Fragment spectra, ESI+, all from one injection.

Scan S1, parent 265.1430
m/z=265.143; RelativeIntensity=1.00; annotation=C15H21O4+ (precursor) | m/z=193.086; RelativeIntensity=0.50; annotation=C11H13O3+ (loss of C4H8O) | m/z=111.044; RelativeIntensity=0.36; annotation=C6H7O2+ | m/z=175.075; RelativeIntensity=0.32; annotation=C11H11O2+ (loss of C4H10O2) | m/z=147.080; RelativeIntensity=0.22; annotation=C10H11O+ | m/z=159.080; RelativeIntensity=0.17; annotation=C11H11O+ | m/z=187.111; RelativeIntensity=0.17; annotation=C13H15O+ (loss of C2H6O3) | m/z=159.117; RelativeIntensity=0.16; annotation=C12H15+ | m/z=105.070; RelativeIntensity=0.14; annotation=C8H9+ | m/z=145.101; RelativeIntensity=0.14; annotation=C11H13+ | m/z=119.086; RelativeIntensity=0.14; annotation=C9H11+ | m/z=95.049; RelativeIntensity=0.13; annotation=C6H7O+ | m/z=189.091; RelativeIntensity=0.13; annotation=C12H13O2+ (loss of C3H8O2) | m/z=247.132; RelativeIntensity=0.13; annotation=C15H19O3+ (loss of H2O)
Result: Composition C15H21O4+; not identified further. Retention 2.1 min.

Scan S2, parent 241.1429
m/z=99.044; RelativeIntensity=1.00; annotation=C5H7O2+ | m/z=223.132; RelativeIntensity=0.32; annotation=C13H19O3+ (loss of H2O) | m/z=207.138; RelativeIntensity=0.31 | m/z=123.081; RelativeIntensity=0.27 | m/z=149.096; RelativeIntensity=0.25; annotation=C10H13O+ (loss of C3H8O3) | m/z=109.065; RelativeIntensity=0.23; annotation=C7H9O+ | m/z=95.049; RelativeIntensity=0.22; annotation=C6H7O+ | m/z=205.122; RelativeIntensity=0.22; annotation=C13H17O2+ (loss of 2 H2O) | m/z=241.142; RelativeIntensity=0.20; annotation=C13H21O4+ (precursor) | m/z=107.086; RelativeIntensity=0.19; annotation=C8H11+ | m/z=125.096; RelativeIntensity=0.19; annotation=C8H13O+ | m/z=135.080; RelativeIntensity=0.17; annotation=C9H11O+ | m/z=97.065; RelativeIntensity=0.17; annotation=C6H9O+ | m/z=163.111; RelativeIntensity=0.15; annotation=C11H15O+ (loss of C2H6O3)
Result: Composition C13H21O4+; not identified further. Retention 2.1 min.

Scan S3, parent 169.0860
m/z=95.086; RelativeIntensity=1.00; annotation=C7H11+ (loss of C2H2O3) | m/z=123.081; RelativeIntensity=0.96 | m/z=81.070; RelativeIntensity=0.48; annotation=C6H9+ (loss of C3H4O3) | m/z=79.055; RelativeIntensity=0.34; annotation=C6H7+ (loss of C3H6O3) | m/z=109.065; RelativeIntensity=0.29; annotation=C7H9O+ (loss of C2H4O2) | m/z=105.070; RelativeIntensity=0.22; annotation=C8H9+ (loss of CH2O2 + H2O) | m/z=151.075; RelativeIntensity=0.21; annotation=C9H11O2+ (loss of H2O) | m/z=111.081; RelativeIntensity=0.15; annotation=C7H11O+ (loss of C2H2O2) | m/z=111.044; RelativeIntensity=0.11; annotation=C6H7O2+ (loss of C3H6O) | m/z=169.086; RelativeIntensity=0.11; annotation=C9H13O3+ (precursor) | m/z=124.084; RelativeIntensity=0.11 | m/z=96.089; RelativeIntensity=0.10 | m/z=125.060; RelativeIntensity=0.09; annotation=C7H9O2+ (loss of C2H4O) | m/z=93.070; RelativeIntensity=0.08; annotation=C7H9+ (loss of C2H4O3)
Result: Level 3: related to the [M+H]+ ion of Terrein, CCCC1CC(=O)C(=O)C1=O, with +CH2 (+14.0157 Da). Likely C9H12O3, observed as [M+H]+. The formula is firmer than the structure. Retention 2.1 min.

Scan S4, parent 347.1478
m/z=175.075; RelativeIntensity=1.00; annotation=C11H11O2+ | m/z=167.070; RelativeIntensity=0.84; annotation=C9H11O3+ | m/z=181.086; RelativeIntensity=0.83; annotation=C10H13O3+ | m/z=147.044; RelativeIntensity=0.37; annotation=C9H7O2+ | m/z=301.107; RelativeIntensity=0.28; annotation=C17H17O5+ (loss of C2H6O) | m/z=149.060; RelativeIntensity=0.26; annotation=C9H9O2+ | m/z=211.075; RelativeIntensity=0.23; annotation=C14H11O2+ | m/z=137.060; RelativeIntensity=0.21; annotation=C8H9O2+ | m/z=153.055; RelativeIntensity=0.19; annotation=C8H9O3+ | m/z=107.049; RelativeIntensity=0.19; annotation=C7H7O+ | m/z=271.096; RelativeIntensity=0.18; annotation=C16H15O4+ (loss of C3H8O2) | m/z=121.065; RelativeIntensity=0.17; annotation=C8H9O+ | m/z=157.065; RelativeIntensity=0.17; annotation=C11H9O+ | m/z=129.070; RelativeIntensity=0.15; annotation=C10H9+
Result: Composition C19H23O6+; not identified further. Retention 2.1 min.

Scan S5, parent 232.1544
m/z=179.107; RelativeIntensity=1.00; annotation=C11H15O2+ (loss of 2 H2O + NH3) | m/z=197.117; RelativeIntensity=0.83; annotation=C11H17O3+ (loss of H2O + NH3) | m/z=151.112; RelativeIntensity=0.46; annotation=C10H15O+ (loss of CH7NO3) | m/z=173.096; RelativeIntensity=0.46 | m/z=133.101; RelativeIntensity=0.42; annotation=C10H13+ (loss of CH9NO4) | m/z=215.130; RelativeIntensity=0.40 | m/z=81.071; RelativeIntensity=0.32; annotation=C6H9+ | m/z=95.086; RelativeIntensity=0.31; annotation=C7H11+ | m/z=137.096; RelativeIntensity=0.30; annotation=C9H13O+ (loss of C2H9NO3) | m/z=214.144; RelativeIntensity=0.30; annotation=C11H20NO3+ (loss of H2O) | m/z=119.086; RelativeIntensity=0.28; annotation=C9H11+ | m/z=107.086; RelativeIntensity=0.28; annotation=C8H11+ | m/z=86.097; RelativeIntensity=0.26 | m/z=175.111; RelativeIntensity=0.25
Result: Composition C11H22NO4+; not identified further. Retention 2.1 min.

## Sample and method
Source given for the study: drinking fountain
Instrument: Q Exactive
Preparation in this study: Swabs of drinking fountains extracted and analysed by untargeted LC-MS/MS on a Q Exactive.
Material: drinking fountain swab
Setting: public drinking fountain
Data set: Wide MS Course Human Habitat Group 5
